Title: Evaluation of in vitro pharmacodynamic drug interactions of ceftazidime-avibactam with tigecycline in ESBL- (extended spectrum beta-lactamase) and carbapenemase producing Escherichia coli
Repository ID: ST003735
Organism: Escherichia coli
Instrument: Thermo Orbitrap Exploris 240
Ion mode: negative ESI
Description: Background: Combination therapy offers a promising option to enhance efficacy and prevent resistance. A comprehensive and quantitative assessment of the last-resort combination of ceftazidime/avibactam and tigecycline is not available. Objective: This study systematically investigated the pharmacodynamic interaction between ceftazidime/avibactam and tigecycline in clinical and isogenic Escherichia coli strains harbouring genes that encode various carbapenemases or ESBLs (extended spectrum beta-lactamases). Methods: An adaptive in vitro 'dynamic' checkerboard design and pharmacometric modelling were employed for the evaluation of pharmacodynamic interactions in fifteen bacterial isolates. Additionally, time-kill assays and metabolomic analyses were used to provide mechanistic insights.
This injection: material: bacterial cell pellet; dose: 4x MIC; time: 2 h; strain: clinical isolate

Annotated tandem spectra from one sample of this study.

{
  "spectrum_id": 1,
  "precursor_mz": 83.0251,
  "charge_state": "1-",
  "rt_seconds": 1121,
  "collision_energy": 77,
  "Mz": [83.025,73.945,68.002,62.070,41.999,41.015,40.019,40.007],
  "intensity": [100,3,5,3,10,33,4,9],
  "ann": ["precursor","","C2N2O-•","","CNO-","","C2H2N-",""]
}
C3H3N2O-; most likely C3H4N2O as [M-H]-. No structure assigned. Confidence 0.98.
Possible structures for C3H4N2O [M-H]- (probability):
N-cyanoacetamide, CC(=O)NC#N: 31%
something else: 69%

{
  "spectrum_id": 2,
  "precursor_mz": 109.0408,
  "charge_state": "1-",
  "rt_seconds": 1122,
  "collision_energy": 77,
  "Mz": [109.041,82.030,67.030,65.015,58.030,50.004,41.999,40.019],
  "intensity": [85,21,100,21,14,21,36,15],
  "ann": ["precursor","C4H4NO-","C3H3N2-","C3HN2-","","C3N-","CNO-","C2H2N-"]
}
C5H5N2O-; most likely C5H6N2O as [M-H]-. No structure assigned. Confidence 0.99.
Possible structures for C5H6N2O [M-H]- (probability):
N-[(Z)-2-cyanoethenyl]acetamide, CC(=O)NC=CC#N: 30%
N-(1-cyanoethenyl)acetamide, C=C(C#N)NC(C)=O: 8%
something else: 62%

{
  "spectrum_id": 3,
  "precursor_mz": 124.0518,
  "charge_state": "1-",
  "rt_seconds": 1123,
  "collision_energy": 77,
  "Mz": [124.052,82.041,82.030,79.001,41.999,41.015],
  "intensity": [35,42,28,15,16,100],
  "ann": ["precursor","C3H4N3-","C4H4NO-","","CNO-",""]
}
Ion formula C5H6N3O-; adduct and structure open. Confidence 1.00.

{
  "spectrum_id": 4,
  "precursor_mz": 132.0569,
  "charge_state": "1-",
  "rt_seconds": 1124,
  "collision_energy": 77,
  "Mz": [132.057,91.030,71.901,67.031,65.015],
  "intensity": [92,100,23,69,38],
  "ann": ["precursor","C5H3N2-","","C3H3N2-","C3HN2-"]
}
C7H6N3-; most likely C7H7N3 as [M-H]-. No structure assigned. Confidence 0.98.

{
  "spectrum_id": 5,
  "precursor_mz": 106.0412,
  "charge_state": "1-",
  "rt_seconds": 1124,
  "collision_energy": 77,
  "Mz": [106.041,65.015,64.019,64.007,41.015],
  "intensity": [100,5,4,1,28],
  "ann": ["precursor","C3HN2-","C4H2N-","",""]
}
C5H4N3-; most likely C5H5N3 as [M-H]-. No structure assigned. Confidence 0.90.
Possible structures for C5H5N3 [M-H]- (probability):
5-ethynyl-1H-imidazol-2-amine, C#Cc1cnc(N)[nH]1: 10%
CC(CC#N)=NC#N (in silico): 4%
something else: 86%

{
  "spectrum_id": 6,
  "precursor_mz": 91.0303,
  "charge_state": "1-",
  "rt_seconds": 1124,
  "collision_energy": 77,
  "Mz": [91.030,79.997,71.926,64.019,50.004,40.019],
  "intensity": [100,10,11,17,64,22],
  "ann": ["precursor","","","C4H2N-","C3N-",""]
}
Ion formula C5H3N2-; adduct and structure open. Confidence 0.98.

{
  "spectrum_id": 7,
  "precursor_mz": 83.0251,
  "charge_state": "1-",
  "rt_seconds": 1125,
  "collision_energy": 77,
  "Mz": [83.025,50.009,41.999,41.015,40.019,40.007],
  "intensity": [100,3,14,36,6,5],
  "ann": ["precursor","","CNO-","","C2H2N-",""]
}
C3H3N2O-; most likely C3H4N2O as [M-H]-. No structure assigned. Confidence 0.97.
Possible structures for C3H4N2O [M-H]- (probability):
N-cyanoacetamide, CC(=O)NC#N: 31%
something else: 69%

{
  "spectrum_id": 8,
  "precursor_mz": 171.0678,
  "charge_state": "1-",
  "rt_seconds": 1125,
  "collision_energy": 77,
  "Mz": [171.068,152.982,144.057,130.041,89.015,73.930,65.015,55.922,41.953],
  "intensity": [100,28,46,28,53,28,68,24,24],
  "ann": ["precursor","","C8H6N3-","C7H4N3-","","","C3HN2-","",""]
}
C9H7N4-; most likely C9H8N4 as [M-H]-. No structure assigned. Confidence 0.91.
Possible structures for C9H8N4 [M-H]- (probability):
C=C1CC(C)=NC(C#N)=C(C#N)N1: 17%
2-[5-(1H-pyrrol-3-yl)-1H-imidazol-2-yl]acetonitrile, N#CCc1ncc(-c2cc[nH]c2)[nH]1: 8%
5,7-dimethyl-6H-1,4-diazepine-2,3-dicarbonitrile, CC1=NC(C#N)=C(C#N)N=C(C)C1: 4%
2-[1-(cyanomethyl)pyrrolidin-2-ylidene]propanedinitrile, N#CCN1CCCC1=C(C#N)C#N: 4%
something else: 67%

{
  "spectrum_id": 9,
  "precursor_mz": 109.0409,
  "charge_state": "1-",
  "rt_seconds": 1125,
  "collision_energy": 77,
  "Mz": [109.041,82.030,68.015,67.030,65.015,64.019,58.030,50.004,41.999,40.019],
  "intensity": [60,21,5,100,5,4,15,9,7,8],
  "ann": ["precursor","C4H4NO-","C3H2NO-","C3H3N2-","C3HN2-","C4H2N-","","C3N-","CNO-","C2H2N-"]
}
C5H5N2O-; most likely C5H6N2O as [M-H]-. No structure assigned. Confidence 0.99.
Possible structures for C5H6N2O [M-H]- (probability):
N-[(Z)-2-cyanoethenyl]acetamide, CC(=O)NC=CC#N: 30%
N-(1-cyanoethenyl)acetamide, C=C(C#N)NC(C)=O: 8%
something else: 62%

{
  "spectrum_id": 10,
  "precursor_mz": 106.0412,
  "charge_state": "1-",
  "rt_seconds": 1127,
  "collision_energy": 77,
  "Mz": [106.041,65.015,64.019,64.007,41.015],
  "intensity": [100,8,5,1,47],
  "ann": ["precursor","C3HN2-","C4H2N-","",""]
}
C5H4N3-; most likely C5H5N3 as [M-H]-. No structure assigned. Confidence 0.90.
Possible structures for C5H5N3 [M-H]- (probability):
5-ethynyl-1H-imidazol-2-amine, C#Cc1cnc(N)[nH]1: 10%
CC(CC#N)=NC#N (in silico): 4%
something else: 86%

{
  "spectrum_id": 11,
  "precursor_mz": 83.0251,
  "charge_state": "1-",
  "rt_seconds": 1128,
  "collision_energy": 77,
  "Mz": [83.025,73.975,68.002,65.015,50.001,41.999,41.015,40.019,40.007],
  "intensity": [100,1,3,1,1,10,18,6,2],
  "ann": ["precursor","","C2N2O-•","C3HN2-","","CNO-","","C2H2N-",""]
}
Ion formula C3H3N2O-; adduct and structure open. Confidence 1.00.

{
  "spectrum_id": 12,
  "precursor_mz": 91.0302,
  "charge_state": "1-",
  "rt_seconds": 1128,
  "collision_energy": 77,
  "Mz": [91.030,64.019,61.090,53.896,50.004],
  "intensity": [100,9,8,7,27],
  "ann": ["precursor","C4H2N-","","","C3N-"]
}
C5H3N2-; most likely C5H4N2 as [M-H]-. No structure assigned. Confidence 0.94.
Possible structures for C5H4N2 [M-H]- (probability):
Pyrrole-2-carbonitrile, N#Cc1ccc[nH]1: 26%
1H-pyrrole-3-carbonitrile, N#Cc1cc[nH]c1: 8%
4-isocyanobuta-1,3-dien-1-imine, [C-]#[N+]C=CC=C=N: 4%
something else: 62%

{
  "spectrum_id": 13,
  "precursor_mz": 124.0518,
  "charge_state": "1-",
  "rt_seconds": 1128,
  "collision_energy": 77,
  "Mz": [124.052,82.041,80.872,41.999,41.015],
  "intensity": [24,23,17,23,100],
  "ann": ["precursor","C3H4N3-","","CNO-",""]
}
C5H6N3O-; most likely C5H7N3O as [M-H]-. No structure assigned. Confidence 0.92.

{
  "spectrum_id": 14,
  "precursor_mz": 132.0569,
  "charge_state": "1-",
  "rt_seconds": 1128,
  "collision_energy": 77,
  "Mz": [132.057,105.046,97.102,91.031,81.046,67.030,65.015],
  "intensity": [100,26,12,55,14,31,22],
  "ann": ["precursor","C6H5N2-","","C5H3N2-","","C3H3N2-","C3HN2-"]
}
Ion formula C7H6N3-; adduct and structure open. Confidence 1.00.

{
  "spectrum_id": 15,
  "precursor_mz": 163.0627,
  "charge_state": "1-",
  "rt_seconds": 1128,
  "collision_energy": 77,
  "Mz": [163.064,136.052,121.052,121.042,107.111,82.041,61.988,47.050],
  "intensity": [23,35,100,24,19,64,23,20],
  "ann": ["precursor","C6H6N3O-","C5H5N4-","","","C3H4N3-","",""]
}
Best ion formula, uncertain: C7H7N4O-. Confidence 0.82.

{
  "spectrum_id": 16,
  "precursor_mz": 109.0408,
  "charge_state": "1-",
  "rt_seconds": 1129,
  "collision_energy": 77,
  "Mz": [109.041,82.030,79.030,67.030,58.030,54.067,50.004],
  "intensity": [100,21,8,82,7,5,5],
  "ann": ["precursor","C4H4NO-","C4H3N2-","C3H3N2-","","","C3N-"]
}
C5H5N2O-; most likely C5H6N2O as [M-H]-. No structure assigned. Confidence 0.99.
Possible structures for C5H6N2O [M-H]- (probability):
N-[(Z)-2-cyanoethenyl]acetamide, CC(=O)NC=CC#N: 31%
N-(1-cyanoethenyl)acetamide, C=C(C#N)NC(C)=O: 12%
1-Acetylimidazole, CC(=O)n1ccnc1: 4%
something else: 53%

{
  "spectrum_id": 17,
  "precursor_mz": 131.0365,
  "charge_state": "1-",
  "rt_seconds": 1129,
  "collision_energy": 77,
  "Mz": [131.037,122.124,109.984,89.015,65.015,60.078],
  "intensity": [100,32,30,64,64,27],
  "ann": ["precursor","","","","C3HN2-",""]
}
Ion formula C6H3N4-; adduct and structure open. Confidence 1.00.

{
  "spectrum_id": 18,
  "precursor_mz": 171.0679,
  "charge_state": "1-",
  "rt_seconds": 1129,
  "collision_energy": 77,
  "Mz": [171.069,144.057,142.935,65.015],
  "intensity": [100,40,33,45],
  "ann": ["precursor","C8H6N3-","","C3HN2-"]
}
C9H7N4-; most likely C9H8N4 as [M-H]-. No structure assigned. Confidence 0.90.

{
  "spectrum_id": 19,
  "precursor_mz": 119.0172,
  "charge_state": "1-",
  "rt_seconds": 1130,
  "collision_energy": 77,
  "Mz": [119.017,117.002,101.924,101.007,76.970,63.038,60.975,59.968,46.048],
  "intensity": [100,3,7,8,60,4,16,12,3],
  "ann": ["precursor","","","C4H5OS-","CHO2S-","","CHOS-","",""]
}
Best ion formula, uncertain: C4H7O2S-. Likely class: Sulfonyls. Confidence 0.51.

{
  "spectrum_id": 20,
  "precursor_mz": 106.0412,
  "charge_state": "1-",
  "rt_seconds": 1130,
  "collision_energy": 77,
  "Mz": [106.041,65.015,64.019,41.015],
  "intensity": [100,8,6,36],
  "ann": ["precursor","C3HN2-","C4H2N-",""]
}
C5H4N3-; most likely C5H5N3 as [M-H]-. No structure assigned. Confidence 0.90.
Possible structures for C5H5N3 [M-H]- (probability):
5-ethynyl-1H-imidazol-2-amine, C#Cc1cnc(N)[nH]1: 10%
CC(CC#N)=NC#N (in silico): 4%
something else: 86%
